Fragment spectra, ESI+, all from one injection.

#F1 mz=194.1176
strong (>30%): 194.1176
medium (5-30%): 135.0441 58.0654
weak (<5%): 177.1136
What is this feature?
Likely formula C11H15NO2 ([M+H]+, ion C11H16NO2+). It comes off at 9.9 min.
Candidates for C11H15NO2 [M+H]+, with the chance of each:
1,3-Benzodioxolylbutanamine, CCC(N)Cc1ccc2c(c1)OCO2: 13%
not listed: 87%
Assigned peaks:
m/z 58.0654 C3H8N+
m/z 135.0441 C8H7O2+ (C3H9N lost)
m/z 194.1176 precursor

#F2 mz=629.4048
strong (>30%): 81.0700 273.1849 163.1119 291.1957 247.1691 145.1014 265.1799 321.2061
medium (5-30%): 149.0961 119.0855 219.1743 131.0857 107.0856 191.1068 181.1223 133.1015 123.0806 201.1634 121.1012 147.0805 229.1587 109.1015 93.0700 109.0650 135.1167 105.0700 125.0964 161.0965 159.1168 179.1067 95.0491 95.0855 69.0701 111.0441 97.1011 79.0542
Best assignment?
Composition C37H57O8+; not identified further. It comes off at 10.0 min.
Assigned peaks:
m/z 69.0701 C5H9+
m/z 79.0542 C6H7+
m/z 81.0700 C6H9+
m/z 93.0700 C7H9+
m/z 95.0491 C6H7O+
m/z 95.0855 C7H11+
m/z 97.1011 C7H13+
m/z 105.0700 C8H9+
m/z 107.0856 C8H11+
m/z 109.0650 C7H9O+
m/z 109.1015 C8H13+
m/z 111.0441 C6H7O2+
m/z 119.0855 C9H11+
m/z 121.1012 C9H13+
m/z 123.0806 C8H11O+
m/z 125.0964 C8H13O+
m/z 131.0857 C10H11+
m/z 133.1015 C10H13+
m/z 135.1167 C10H15+
m/z 145.1014 C11H13+
m/z 147.0805 C10H11O+
m/z 149.0961 C10H13O+
m/z 159.1168 C12H15+
m/z 161.0965 C11H13O+
m/z 163.1119 C11H15O+
m/z 179.1067 C11H15O2+
m/z 181.1223 C11H17O2+
m/z 191.1068 C12H15O2+
m/z 201.1634 C15H21+
m/z 219.1743 C15H23O+
m/z 229.1587 C16H21O+
m/z 247.1691 C16H23O2+
m/z 265.1799 C16H25O3+
m/z 273.1849 C18H25O2+
m/z 291.1957 C18H27O3+
m/z 321.2061 C19H29O4+

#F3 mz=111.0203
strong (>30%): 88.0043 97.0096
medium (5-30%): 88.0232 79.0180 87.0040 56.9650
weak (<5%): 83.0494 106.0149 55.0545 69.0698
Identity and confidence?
No annotation. It comes off at 10.1 min.

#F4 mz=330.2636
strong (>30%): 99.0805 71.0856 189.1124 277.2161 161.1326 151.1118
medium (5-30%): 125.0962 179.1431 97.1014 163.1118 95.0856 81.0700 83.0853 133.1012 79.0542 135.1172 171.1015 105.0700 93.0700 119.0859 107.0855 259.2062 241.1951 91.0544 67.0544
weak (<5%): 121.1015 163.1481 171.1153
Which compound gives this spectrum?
Composition C18H36NO4+; not identified further. It comes off at 9.7 min.
Assigned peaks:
m/z 67.0544 C5H7+
m/z 71.0856 C5H11+
m/z 79.0542 C6H7+
m/z 81.0700 C6H9+
m/z 83.0853 C6H11+
m/z 91.0544 C7H7+
m/z 93.0700 C7H9+
m/z 95.0856 C7H11+
m/z 97.1014 C7H13+
m/z 99.0805 C6H11O+
m/z 105.0700 C8H9+
m/z 107.0855 C8H11+
m/z 119.0859 C9H11+
m/z 125.0962 C8H13O+
m/z 133.1012 C10H13+
m/z 135.1172 C10H15+
m/z 151.1118 C10H15O+
m/z 161.1326 C12H17+
m/z 163.1118 C11H15O+
m/z 171.1015 C9H15O3+
m/z 179.1431 C12H19O+
m/z 189.1124 C9H17O4+
m/z 241.1951 C18H25+ (H11NO4 lost)
m/z 259.2062 C18H27O+ (H9NO3 lost)
m/z 277.2161 C18H29O2+ (2 H2O + NH3 lost)

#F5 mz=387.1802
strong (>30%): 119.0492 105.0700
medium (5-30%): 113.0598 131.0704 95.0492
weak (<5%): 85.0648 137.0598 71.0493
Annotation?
Composition C22H27O6+; not identified further. Class: Benzene and substituted derivatives. It comes off at 9.9 min.
Assigned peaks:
m/z 85.0648 C5H9O+
m/z 95.0492 C6H7O+
m/z 105.0700 C8H9+
m/z 113.0598 C6H9O2+
m/z 119.0492 C8H7O+
m/z 131.0704 C6H11O3+

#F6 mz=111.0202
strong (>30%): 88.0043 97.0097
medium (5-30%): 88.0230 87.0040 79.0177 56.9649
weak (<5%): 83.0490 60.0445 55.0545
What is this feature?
No annotation. It comes off at 9.9 min.

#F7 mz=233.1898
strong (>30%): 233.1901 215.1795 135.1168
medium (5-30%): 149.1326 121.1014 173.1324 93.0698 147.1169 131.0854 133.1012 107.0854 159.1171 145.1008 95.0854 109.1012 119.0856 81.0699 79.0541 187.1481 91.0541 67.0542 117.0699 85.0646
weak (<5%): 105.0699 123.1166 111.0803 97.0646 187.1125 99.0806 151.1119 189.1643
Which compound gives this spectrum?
Composition C16H25O+; not identified further. It comes off at 9.7 min.
Assigned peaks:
m/z 67.0542 C5H7+
m/z 79.0541 C6H7+
m/z 81.0699 C6H9+
m/z 85.0646 C5H9O+
m/z 91.0541 C7H7+
m/z 93.0698 C7H9+
m/z 95.0854 C7H11+
m/z 105.0699 C8H9+
m/z 107.0854 C8H11+
m/z 109.1012 C8H13+
m/z 111.0803 C7H11O+
m/z 117.0699 C9H9+
m/z 119.0856 C9H11+
m/z 121.1014 C9H13+
m/z 123.1166 C9H15+
m/z 131.0854 C10H11+
m/z 133.1012 C10H13+
m/z 135.1168 C10H15+ (C6H10O lost)
m/z 145.1008 C11H13+ (C5H12O lost)
m/z 147.1169 C11H15+ (C5H10O lost)
m/z 149.1326 C11H17+ (C5H8O lost)
m/z 159.1171 C12H15+ (C4H10O lost)
m/z 173.1324 C13H17+ (C3H8O lost)
m/z 187.1481 C14H19+ (C2H6O lost)
m/z 215.1795 C16H23+ (H2O lost)
m/z 233.1901 precursor

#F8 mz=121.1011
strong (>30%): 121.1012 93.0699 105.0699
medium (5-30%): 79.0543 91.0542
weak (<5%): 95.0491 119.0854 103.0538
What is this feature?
Composition C9H13+; not identified further. It comes off at 9.7 min.
Assigned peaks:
m/z 79.0543 C6H7+ (C3H6 lost)
m/z 91.0542 C7H7+ (C2H6 lost)
m/z 93.0699 C7H9+ (C2H4 lost)
m/z 105.0699 C8H9+ (CH4 lost)
m/z 121.1012 precursor

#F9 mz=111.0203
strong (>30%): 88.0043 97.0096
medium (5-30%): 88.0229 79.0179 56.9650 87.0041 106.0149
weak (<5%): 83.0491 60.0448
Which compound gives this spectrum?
Not annotated. It comes off at 10.0 min.

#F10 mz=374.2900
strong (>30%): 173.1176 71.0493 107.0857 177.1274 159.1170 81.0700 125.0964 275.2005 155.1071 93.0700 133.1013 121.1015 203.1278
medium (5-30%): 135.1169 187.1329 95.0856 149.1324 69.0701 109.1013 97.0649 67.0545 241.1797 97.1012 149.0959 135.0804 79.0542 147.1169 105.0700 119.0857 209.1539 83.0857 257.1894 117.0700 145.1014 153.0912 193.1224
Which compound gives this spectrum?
Composition C20H40NO5+; not identified further. It comes off at 10.1 min.
Assigned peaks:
m/z 67.0545 C5H7+
m/z 69.0701 C5H9+
m/z 71.0493 C4H7O+
m/z 79.0542 C6H7+
m/z 81.0700 C6H9+
m/z 83.0857 C6H11+
m/z 93.0700 C7H9+
m/z 95.0856 C7H11+
m/z 97.0649 C6H9O+
m/z 97.1012 C7H13+
m/z 105.0700 C8H9+
m/z 107.0857 C8H11+
m/z 109.1013 C8H13+
m/z 117.0700 C9H9+
m/z 119.0857 C9H11+
m/z 121.1015 C9H13+
m/z 125.0964 C8H13O+
m/z 133.1013 C10H13+
m/z 135.0804 C9H11O+
m/z 135.1169 C10H15+
m/z 145.1014 C11H13+
m/z 147.1169 C11H15+
m/z 149.0959 C10H13O+
m/z 149.1324 C11H17+
m/z 153.0912 C9H13O2+
m/z 155.1071 C9H15O2+
m/z 159.1170 C12H15+
m/z 173.1176 C9H17O3+
m/z 177.1274 C12H17O+
m/z 187.1329 C10H19O3+
m/z 193.1224 C12H17O2+
m/z 203.1278 C10H19O4+
m/z 241.1797 C14H25O3+
m/z 257.1894 C18H25O+
m/z 275.2005 C18H27O2+ (C2H13NO3 lost)

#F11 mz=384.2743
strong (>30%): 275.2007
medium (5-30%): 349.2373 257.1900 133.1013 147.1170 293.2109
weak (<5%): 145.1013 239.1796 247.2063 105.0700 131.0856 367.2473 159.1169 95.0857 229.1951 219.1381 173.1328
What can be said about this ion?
Composition C21H38NO5+; not identified further. It comes off at 9.8 min.
Assigned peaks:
m/z 133.1013 C10H13+
m/z 145.1013 C11H13+
m/z 147.1170 C11H15+
m/z 239.1796 C18H23+
m/z 247.2063 C17H27O+
m/z 257.1900 C18H25O+
m/z 275.2007 C18H27O2+
m/z 293.2109 C18H29O3+ (C3H9NO2 lost)
m/z 349.2373 C21H33O4+ (H2O + NH3 lost)

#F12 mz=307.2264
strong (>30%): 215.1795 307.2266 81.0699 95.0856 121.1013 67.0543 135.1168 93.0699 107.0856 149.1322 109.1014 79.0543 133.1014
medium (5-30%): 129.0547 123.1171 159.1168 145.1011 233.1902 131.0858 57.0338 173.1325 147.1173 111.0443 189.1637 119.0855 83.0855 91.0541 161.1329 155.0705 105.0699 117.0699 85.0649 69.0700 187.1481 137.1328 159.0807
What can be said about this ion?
Composition C19H31O3+; not identified further. It comes off at 9.7 min.
Assigned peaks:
m/z 57.0338 C3H5O+
m/z 67.0543 C5H7+
m/z 69.0700 C5H9+
m/z 79.0543 C6H7+
m/z 81.0699 C6H9+
m/z 83.0855 C6H11+
m/z 85.0649 C5H9O+
m/z 91.0541 C7H7+
m/z 93.0699 C7H9+
m/z 95.0856 C7H11+
m/z 105.0699 C8H9+
m/z 107.0856 C8H11+
m/z 109.1014 C8H13+
m/z 111.0443 C6H7O2+
m/z 117.0699 C9H9+
m/z 119.0855 C9H11+
m/z 121.1013 C9H13+
m/z 123.1171 C9H15+
m/z 129.0547 C6H9O3+
m/z 131.0858 C10H11+
m/z 133.1014 C10H13+
m/z 135.1168 C10H15+
m/z 137.1328 C10H17+
m/z 145.1011 C11H13+
m/z 147.1173 C11H15+
m/z 149.1322 C11H17+
m/z 155.0705 C8H11O3+
m/z 159.0807 C11H11O+
m/z 159.1168 C12H15+
m/z 161.1329 C12H17+
m/z 173.1325 C13H17+
m/z 187.1481 C14H19+
m/z 189.1637 C14H21+
m/z 215.1795 C16H23+ (C3H8O3 lost)
m/z 233.1902 C16H25O+ (C3H6O2 lost)
m/z 307.2266 precursor

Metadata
Sample origin: Arabidopsis thaliana
Acquired on: Q Exactive
Sample: genotype: tt4-2 mutant expressing kava SPS2
Dataset: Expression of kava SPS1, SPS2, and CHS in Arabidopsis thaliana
